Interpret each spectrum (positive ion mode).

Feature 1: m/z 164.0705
very strong (over 70%): [164.0706 [C9H10NO2+ precursor],122.0596 [C7H8NO+ loss of C2H2O]]
strong (30 to 70%): [146.0597 [C9H8NO+ loss of H2O],118.0645 [C8H8N+ loss of CH2O2],94.0647 [C6H8N+ loss of C3H2O2]]
medium (10 to 30%): [136.0749 [C8H10NO+ loss of CO],119.0488 [C8H7O+ loss of CH3NO],117.0565,116.0491 [C8H6N+ loss of CH4O2],104.0490 [C7H6N+ loss of C2H4O2],91.0537 [C7H7+ loss of C2H3NO2]]
weak (up to 10%): [162.0551,147.0630,144.0444,134.0599 [C8H8NO+ loss of CH2O],128.0489 [C9H6N+ loss of 2 H2O],123.0624,119.0679,110.0592 [C6H8NO+ loss of C3H2O],105.0451,95.0487 [C6H7O+ loss of C3H3NO],93.0578,77.0380 [C6H5+ loss of C3H5NO2]]
Identity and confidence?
Composition C9H10NO2+; not identified further. Retention time: 3.9 min.

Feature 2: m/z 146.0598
very strong (over 70%): [128.0490 [C9H6N+ loss of H2O]]
strong (30 to 70%): [146.0599 [C9H8NO+ precursor]]
medium (10 to 30%): [129.0463]
weak (up to 10%): [130.0432,105.0441]
What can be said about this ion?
Composition C9H8NO+; not identified further. Likely class: Isoquinolines and derivatives. Retention time: 4.0 min.

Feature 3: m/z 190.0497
very strong (over 70%): [162.0545 [C9H8NO2+ loss of CO],144.0446 [C9H6NO+ loss of CH2O2]]
strong (30 to 70%): [116.0483 [C8H6N+ loss of C2H2O3]]
weak (up to 10%): [163.0580,145.0471,91.0519,89.0374 [C7H5+ loss of C3H3NO3]]
What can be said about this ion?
[M+H]+ of Kynurenic acid (C10H7NO3); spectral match. c1ccc2[nH]c(C(=O)O)cc(=O)c2c1 A positional isomer or stereoisomer could give the same spectrum. Compound class: Organoheterocyclic compounds / Quinolines and derivatives. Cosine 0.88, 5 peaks. Retention time: 4.4 min.

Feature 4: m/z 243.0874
very strong (over 70%): [198.0663 [C11H8N3O+ loss of CH3NO],172.0868 [C10H10N3+ loss of C2HNO2]]
strong (30 to 70%): [243.0869 [C12H11N4O2+ precursor],216.0774 [C11H10N3O2+ loss of HCN]]
medium (10 to 30%): [170.0719,145.0771 [C9H9N2+ loss of C3H2N2O2],130.0636 [C9H8N+ loss of C3H3N3O2]]
weak (up to 10%): [227.0558,217.0854,200.0800 [C11H10N3O+ loss of HNCO],199.0673,189.0403,173.0893,171.0326,135.1155,103.0536 [C8H7+ loss of C4H4N4O2],93.0695]
What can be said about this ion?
C12H10N4O2, seen as [M+H]+. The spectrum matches lumichrome, Cc1cc2nc3nc(O)nc(O)c3nc2cc1C (MSI level 2). Class: Organoheterocyclic compounds / Pteridines and derivatives. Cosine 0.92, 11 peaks. Retention time: 4.4 min.

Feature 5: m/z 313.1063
very strong (over 70%): [267.1012 [C17H15O3+ loss of CH2O2]]
strong (30 to 70%): [295.0970 [C18H15O4+ loss of H2O],277.0871 [C18H13O3+ loss of 2 H2O],249.0891 [C17H13O2+ loss of CH2O2 + H2O],225.0908 [C15H13O2+ loss of C3H4O3],221.0971 [C16H13O+ loss of C2H4O4]]
medium (10 to 30%): [297.2217,263.0839,253.0869 [C16H13O3+ loss of C2H4O2],250.0924,245.0659,239.1067 [C16H15O2+ loss of C2H2O3],231.0864,207.0787 [C15H11O+ loss of C3H6O4],173.0611 [C11H9O2+ loss of C7H8O3],159.1180,145.1015 [C11H13+ loss of C7H4O5],145.0637 [C10H9O+ loss of C8H8O4],131.0851 [C10H11+ loss of C8H6O5],107.0482 [C7H7O+],91.0543 [C7H7+]]
weak (up to 10%): [268.1017,234.0662,226.0940,222.0995,215.1423,209.1339,185.1326,169.1038,163.1113,161.1334,157.0988 [C12H13+ loss of C6H4O5],147.1157,147.0450 [C9H7O2+ loss of C9H10O3],107.0843 [C8H11+],105.0694 [C8H9+]]
What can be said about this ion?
Ion C18H17O5+, likely [M+H]+ of C18H16O5; structure open. Retention time: 4.5 min.

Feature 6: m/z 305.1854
very strong (over 70%): [180.1015 [C10H14NO2+ loss of C7H11NO]]
medium (10 to 30%): [245.1633 [C15H21N2O+ loss of C2H4O2],181.1054,166.0862 [C9H12NO2+ loss of C8H13NO],162.0905 [C10H12NO+ loss of C7H13NO2],138.0909 [C8H12NO+ loss of C9H13NO2],124.0755 [C7H10NO+ loss of C10H15NO2],121.0887,108.0794 [C7H10N+ loss of C10H15NO3]]
weak (up to 10%): [246.1714,167.0932,148.0822,120.0808 [C8H10N+ loss of C9H15NO3],95.0846 [C7H11+]]
Annotation?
Composition C17H25N2O3+; not identified further. Retention time: 4.5 min.

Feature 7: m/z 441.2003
very strong (over 70%): [177.0540 [C10H9O3+]]
strong (30 to 70%): [145.0276 [C9H5O2+]]
medium (10 to 30%): [178.0577]
weak (up to 10%): [265.1547,149.0585 [C9H9O2+],146.0311,117.0325 [C8H5O+]]
Which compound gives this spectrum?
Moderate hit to Diferuloyl putrescine, COc1cc(C=CC(=O)NCCCCNC(=O)C=Cc2ccc(O)c(OC)c2)ccc1O; C24H28N2O6 as [M+H]+. The formula is firmer than the structure. Compound class: Benzenoids > Phenols. Retention time: 4.8 min.

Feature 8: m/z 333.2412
very strong (over 70%): [333.2415 [C21H33O3+ precursor]]
medium (10 to 30%): [297.2213 [C21H29O+ loss of 2 H2O],285.2209,279.2097,267.2104,203.1435,189.1264 [C13H17O+ loss of C8H16O2],187.1108 [C13H15O+ loss of C8H18O2],185.1314 [C14H17+ loss of C7H16O3],173.1323 [C13H17+ loss of C8H16O3],161.1307,159.1169 [C12H15+ loss of C9H18O3],147.1168 [C11H15+ loss of C10H18O3],145.1006 [C11H13+ loss of C10H20O3],135.1160 [C10H15+ loss of C11H18O3],133.1007 [C10H13+],131.0851 [C10H11+],121.1005 [C9H13+],119.0847 [C9H11+],109.1006 [C8H13+],107.0846 [C8H11+]]
weak (up to 10%): [315.2316,298.2239,286.2240,255.2100 [C19H27+ loss of C2H6O3],187.1483,177.1286,171.1168 [C13H15+ loss of C8H18O3],169.1024 [C13H13+ loss of C8H20O3],163.1113 [C11H15O+ loss of C10H18O2],157.1007 [C12H13+ loss of C9H20O3],149.1312 [C11H17+ loss of C10H16O3],143.0840 [C11H11+ loss of C10H22O3],105.0690 [C8H9+],95.0847 [C7H11+],93.0691]
What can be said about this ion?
Tentative: Alfaxalone (C21H32O3, [M+H]+), CC(=O)C1CCC2C3CCC4CC(O)CCC4(C)C3C(=O)CC12C, or a close isomer. Class: Steroids and steroid derivatives. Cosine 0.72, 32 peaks. Retention time: 5.0 min.

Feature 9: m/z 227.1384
very strong (over 70%): [157.0602 [C6H9N2O3+ loss of C5H10],97.0276 [C5H5O2+ loss of C6H14N2O]]
strong (30 to 70%): [114.0543 [C5H8NO2+ loss of C6H11NO]]
medium (10 to 30%): [129.0656 [C5H9N2O2+ loss of C6H10O]]
weak (up to 10%): [175.1131,158.0630,157.1005,147.1165,105.0692 [C8H9+ loss of C3H10N2O3],98.0304,86.0593 [C4H8NO+ loss of C7H11NO2],81.0706,68.9971 [C3HO2+ loss of C8H18N2O]]
What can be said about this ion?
Ion C11H19N2O3+, likely [M+H]+ of C11H18N2O3; structure open. Likely class: Azolidines. Retention time: 5.1 min.
Ranked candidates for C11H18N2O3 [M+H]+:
- 0.30 pentobarbital, CCCC(C)C1(CC)C(=O)NC(=O)NC1=O
- 0.06 5-ethyl-5-pentan-3-yl-1,3-diazinane-2,4,6-trione, CCC(CC)C1(CC)C(=O)NC(=O)NC1=O
- 0.06 Amobarbital, CCC1(CCC(C)C)C(=O)N=C(O)NC1=O
- 0.05 5-ethyl-1-pentan-2-yl-1,3-diazinane-2,4,6-trione, CCCC(C)N1C(=O)NC(=O)C(CC)C1=O
- 0.53 not listed

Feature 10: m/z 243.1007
very strong (over 70%): [133.0644 [C9H9O+ loss of C6H6O2]]
strong (30 to 70%): [123.0429 [C7H7O2+ loss of C8H8O],107.0491 [C7H7O+ hydroxybenzyl],105.0687 [C8H9+ loss of C7H6O3]]
weak (up to 10%): [149.0592 [C9H9O2+ (*C1COc2cc(O)ccc2C1)],147.1174,134.0678,121.0631,106.0718,105.0420,103.0544 [C8H7+ loss of C7H8O3],95.0497 [C6H7O+ (*c1ccc(O)cc1)],79.0532 [C6H7+ loss of C9H8O3]]
Annotation?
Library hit: Equol; C15H14O3; [M+H]+; c1cc2c(cc1O)OCC(c1ccc(O)cc1)C2. (Phenylpropanoids and polyketides > Isoflavonoids). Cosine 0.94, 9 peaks. Retention time: 5.2 min.

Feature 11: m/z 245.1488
very strong (over 70%): [139.1112 [C9H15O+ loss of C2H6N2O3]]
strong (30 to 70%): [69.0690 [C5H9+ loss of C6H12N2O4]]
medium (10 to 30%): [157.1232 [C9H17O2+ loss of C2H4N2O2],156.1377 [C9H18NO+ loss of C2H3NO3],114.0531 [C5H8NO2+ loss of C6H13NO2],111.1159 [C8H15+ loss of C3H6N2O4],97.0276 [C5H5O2+ loss of C6H16N2O2],87.0797 [C5H11O+ loss of C6H10N2O3],87.0183 [C2H3N2O2+ loss of C9H18O2],86.0954 [C5H12N+ loss of C6H9NO4]]
weak (up to 10%): [228.0488,216.0450,204.0472,203.0362,202.0308,169.0527,158.0582,157.0613 [C6H9N2O3+ loss of C5H12O],140.1140,140.0342,138.1270 [C9H16N+ loss of C2H5NO4],133.0652,132.0649,129.0642 [C5H9N2O2+ loss of C6H12O2],115.0380 [C5H7O3+ loss of C6H14N2O],105.0700 [C8H9+ loss of C3H12N2O4],97.1012 [C7H13+ loss of C4H8N2O4],87.0437,73.0646 [C4H9O+ loss of C7H12N2O3],61.0398]
Annotation?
Ion C11H21N2O4+, likely [M+H]+ of C11H20N2O4; structure open. Likely class: Carboxylic acids and derivatives. Retention time: 5.3 min.
Ranked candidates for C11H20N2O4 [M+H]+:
- 0.46 2-(carbamoylcarbamoyl)-2-ethyl-3-methylhexanoic acid, CCCC(C)C(CC)(C(=O)O)C(=O)NC(N)=O
- 0.03 CCC(CC)C(CC)(C(=O)O)C(=O)NC(N)=O (in silico)
- 0.51 not listed

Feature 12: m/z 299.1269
very strong (over 70%): [133.0639 [C9H9O+ loss of C9H10O3],107.0481 [C7H7O+ loss of C11H12O3]]
strong (30 to 70%): [145.0639 [C10H9O+ loss of C8H10O3]]
medium (10 to 30%): [105.0678 [C8H9+ loss of C10H10O4]]
weak (up to 10%): [263.1046 [C18H15O2+ loss of 2 H2O],248.0812,245.0979 [C18H13O+ loss of 3 H2O],235.1091 [C17H15O+ loss of CH2O2 + H2O],217.1035,161.0589 [C10H9O2+ loss of C8H10O2],159.0797 [C11H11O+ loss of C7H8O3],149.0593 [C9H9O2+ loss of C9H10O2],147.0799 [C10H11O+ loss of C8H8O3],146.0710,134.0658,121.0648 [C8H9O+ loss of C10H10O3],108.0519]
Which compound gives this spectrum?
[M+H]+ of C18H18O4. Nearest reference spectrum Enterolactone, O=C1OCC(Cc2cccc(O)c2)C1Cc1cccc(O)c1; the fit is partial, so an isomer is as likely. Belongs to Lignans, neolignans and related compounds > Furanoid lignans. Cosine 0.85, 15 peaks. Retention time: 5.3 min.

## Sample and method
Species: Rattus norvegicus
MS platform: impact
Study design: Untargeted LC-MS/MS metabolomics of rat cecal contents arranged in a 96-deep-well plate, with blank wells interleaved between samples.
Material: cecal content
Method: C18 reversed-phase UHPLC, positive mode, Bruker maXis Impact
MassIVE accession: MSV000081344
